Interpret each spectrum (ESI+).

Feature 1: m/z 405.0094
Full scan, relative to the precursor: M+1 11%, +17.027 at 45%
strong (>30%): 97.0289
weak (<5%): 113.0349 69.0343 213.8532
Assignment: Putatively Uridine 5'-diphosphate (C9H14N2O12P2, [M+H]+): O=c1ccn(C2OC(COP(=O)(O)OP(=O)(O)O)C(O)C2O)c(=O)[nH]1. RT 13.8 min. Energy setting: 35.
Fragment ions: 69.0343 = C4H5O+; 97.0289 = C5H5O2+; 113.0349 = C4H5N2O2+ from *n1ccc(=O)[nH]c1=O

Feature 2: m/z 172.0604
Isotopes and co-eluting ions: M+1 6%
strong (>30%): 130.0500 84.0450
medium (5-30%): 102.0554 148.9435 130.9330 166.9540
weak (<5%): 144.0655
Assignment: The ion is C7H10NO4+. Possibly formed in the source. Confidence 0.99. RT 12.1 min. Energy setting: 35.
Fragment ions: 84.0450 = C4H6NO+; 102.0554 = C4H8NO2+; 130.0500 = C5H8NO3+

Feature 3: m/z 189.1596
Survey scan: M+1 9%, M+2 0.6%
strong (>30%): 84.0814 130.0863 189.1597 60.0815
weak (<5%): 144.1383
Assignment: The ion is C9H21N2O2+. Class: Carboxylic acids and derivatives. Confidence 1.00. RT 16.4 min. Energy setting: 35.
Fragment ions: 60.0815 = C3H10N+; 84.0814 = C5H10N+; 130.0863 = C6H12NO2+; 144.1383 = C8H18NO+; 189.1597 = C9H21N2O2+ (precursor)

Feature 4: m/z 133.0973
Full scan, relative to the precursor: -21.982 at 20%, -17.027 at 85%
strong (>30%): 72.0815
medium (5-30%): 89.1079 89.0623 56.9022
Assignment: The ion is C5H13N2O2+. Confidence 0.97. RT 13.1 min. Energy setting: 35.
Fragment ions: 72.0815 = C4H10N+; 89.1079 = C4H13N2+

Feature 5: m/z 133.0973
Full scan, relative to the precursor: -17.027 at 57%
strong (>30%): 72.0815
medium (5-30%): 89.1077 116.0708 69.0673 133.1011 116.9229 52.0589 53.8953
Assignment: The ion is C5H13N2O2+. Confidence 1.00. RT 16.5 min. Energy setting: 35.
Fragment ions: 72.0815 = C4H10N+; 89.1077 = C4H13N2+; 116.0708 = C5H10NO2+
Structure candidates for C5H12N2O2 [M+H]+, most likely first: 4-aminobutylcarbamic acid, NCCCCNC(=O)O: 10%; not listed: 90%

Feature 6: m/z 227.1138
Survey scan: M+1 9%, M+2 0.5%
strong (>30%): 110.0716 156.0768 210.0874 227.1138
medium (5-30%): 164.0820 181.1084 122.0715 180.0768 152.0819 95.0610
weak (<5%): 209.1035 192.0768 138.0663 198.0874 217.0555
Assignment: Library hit: Carnosine; C9H14N4O3; [M+H]+; C(CN)C(O)=NC(Cc1cnc[nH]1)C(=O)O. RT 12.2 min. Energy setting: 35.
Fragment ions: 95.0610 = C5H7N2+; 110.0716 = C5H8N3+ histidine immonium; 122.0715 = C6H8N3+; 138.0663 = C6H8N3O+; 152.0819 = C7H10N3O+; 156.0768 = C6H10N3O2+; 164.0820 = C8H10N3O+; 180.0768 = C8H10N3O2+; 181.1084 = C8H13N4O+; 192.0768 = C9H10N3O2+; 198.0874 = C8H12N3O3+; 209.1035 = C9H13N4O2+; 210.0874 = C9H12N3O3+; 227.1138 = C9H15N4O3+ (precursor)

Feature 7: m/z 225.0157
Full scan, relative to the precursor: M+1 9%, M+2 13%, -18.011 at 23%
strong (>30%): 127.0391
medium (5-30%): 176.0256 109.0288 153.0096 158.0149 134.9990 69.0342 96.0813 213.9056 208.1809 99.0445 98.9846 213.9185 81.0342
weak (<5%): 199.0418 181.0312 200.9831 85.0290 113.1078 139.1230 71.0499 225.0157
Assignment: The ion is C6H10O7P+. This ion alone may not settle the call. Confidence 0.95. RT 14.2 min. Energy setting: 35.
Fragment ions: 69.0342 = C4H5O+; 81.0342 = C5H5O+; 98.9846 = H4O4P+; 99.0445 = C5H7O2+; 109.0288 = C6H5O2+; 127.0391 = C6H7O3+; 225.0157 = C6H10O7P+ (precursor)

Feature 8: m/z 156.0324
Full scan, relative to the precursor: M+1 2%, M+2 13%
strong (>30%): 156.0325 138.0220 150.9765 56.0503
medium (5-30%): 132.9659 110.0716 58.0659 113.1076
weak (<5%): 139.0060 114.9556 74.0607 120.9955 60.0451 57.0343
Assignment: Likely formula C3H9NO4S ([M+H]+, ion C3H10NO4S+). Class: Organic sulfonic acids and derivatives. Confidence 0.99. RT 12.2 min. Energy setting: 35.
Fragment ions: 56.0503 = C3H6N+; 58.0659 = C3H8N+; 74.0607 = C3H8NO+; 120.9955 = C3H5O3S+; 138.0220 = C3H8NO3S+; 139.0060 = C3H7O4S+; 156.0325 = C3H10NO4S+ (precursor)
Structure candidates for C3H9NO4S [M+H]+, most likely first: Cysteinolic acid, NC(CO)CS(=O)(=O)O: 8%; 3-amino-2-hydroxypropane-1-sulfonic acid, NCC(O)CS(=O)(=O)O: 8%; not listed: 84%

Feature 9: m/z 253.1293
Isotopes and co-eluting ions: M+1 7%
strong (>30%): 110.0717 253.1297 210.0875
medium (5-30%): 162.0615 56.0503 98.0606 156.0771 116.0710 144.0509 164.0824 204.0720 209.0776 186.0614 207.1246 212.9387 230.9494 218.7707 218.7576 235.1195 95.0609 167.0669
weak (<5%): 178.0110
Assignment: Likely formula C11H16N4O3 ([M+H]+, ion C11H17N4O3+). Confidence 0.93. RT 12.2 min. Energy setting: 35.
Fragment ions: 56.0503 = C3H6N+; 95.0609 = C5H7N2+; 98.0606 = C5H8NO+; 110.0717 = C5H8N3+; 116.0710 = C5H10NO2+; 156.0771 = C6H10N3O2+; 164.0824 = C8H10N3O+; 207.1246 = C10H15N4O+; 210.0875 = C9H12N3O3+; 235.1195 = C11H15N4O2+; 253.1297 = C11H17N4O3+ (precursor)
Structure candidates for C11H16N4O3 [M+H]+, most likely first: O=C(CCN1CC1)NC(Cc1cnc[nH]1)C(=O)O (in silico): 11%; Histidylproline, NC(Cc1c[nH]cn1)C(=O)N1CCCC1C(=O)O: 9%; Pro-His, O=C(O)C(Cc1cnc[nH]1)NC(=O)C1CCCN1: 4%; not listed: 76%

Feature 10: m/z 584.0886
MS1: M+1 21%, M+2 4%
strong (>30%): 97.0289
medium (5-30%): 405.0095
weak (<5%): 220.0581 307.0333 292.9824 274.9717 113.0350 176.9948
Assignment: C15H24N2O17P2, seen as [M+NH4]+. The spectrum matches Uridine diphosphate glucose, O=c1nc(O)ccn1C1OC(COP(=O)(O)OP(=O)(O)OC2OC(CO)C(O)C(O)C2O)C(O)C1O (MSI level 2). No standard was run, so an isomer is possible. RT 13.7 min. Energy setting: 35.
Fragment ions: 97.0289 = C5H5O2+; 113.0350 = C4H5N2O2+; 176.9948 = C5H6O5P+; 274.9717 = C5H9O9P2+; 292.9824 = C5H11O10P2+; 307.0333 = C9H12N2O8P+; 405.0095 = C9H15N2O12P2+

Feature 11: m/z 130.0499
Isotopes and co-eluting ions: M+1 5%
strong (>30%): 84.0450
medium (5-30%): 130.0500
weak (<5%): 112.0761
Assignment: The ion is C5H8NO3+. Confidence 1.00. RT 12.1 min. Energy setting: 35.
Fragment ions: 84.0450 = C4H6NO+; 130.0500 = C5H8NO3+ (precursor)
Structure candidates for C5H7NO3 [M+H]+, most likely first: Pyroglutamic acid, O=C1CCC(C(=O)O)N1: 15%; (3-methyl-4-oxoazetidin-2-yl) formate, CC1C(=O)NC1OC=O: 4%; not listed: 81%

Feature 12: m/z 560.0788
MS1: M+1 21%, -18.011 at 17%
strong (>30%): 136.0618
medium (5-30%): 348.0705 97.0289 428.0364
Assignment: Adenosine 5'-diphosphoribose, Nc1ncnc2c1ncn2C1OC(COP(=O)(O)OP(=O)(O)OCC(O)C(O)C(O)C=O)C(O)C1O or a close isomer (C15H23N5O14P2, [M+H]+). Class: Purine nucleotides. Confidence 1.00. RT 12.6 min. Energy setting: 35.
Fragment ions: 97.0289 = C5H5O2+; 136.0618 = C5H6N5+; 428.0364 = C9H20NO14P2+
Structure candidates for C15H23N5O14P2 [M+H]+, most likely first: Adenosine 5'-diphosphoribose, Nc1ncnc2c1ncn2C1OC(COP(=O)(O)OP(=O)(O)OCC2OC(O)C(O)C2O)C(O)C1O: 13%; not listed: 87%

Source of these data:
Instrument: Q Exactive
Material: standard mix of compounds in water
Run type: standard
Method: HILIC positive mode DDA
Sample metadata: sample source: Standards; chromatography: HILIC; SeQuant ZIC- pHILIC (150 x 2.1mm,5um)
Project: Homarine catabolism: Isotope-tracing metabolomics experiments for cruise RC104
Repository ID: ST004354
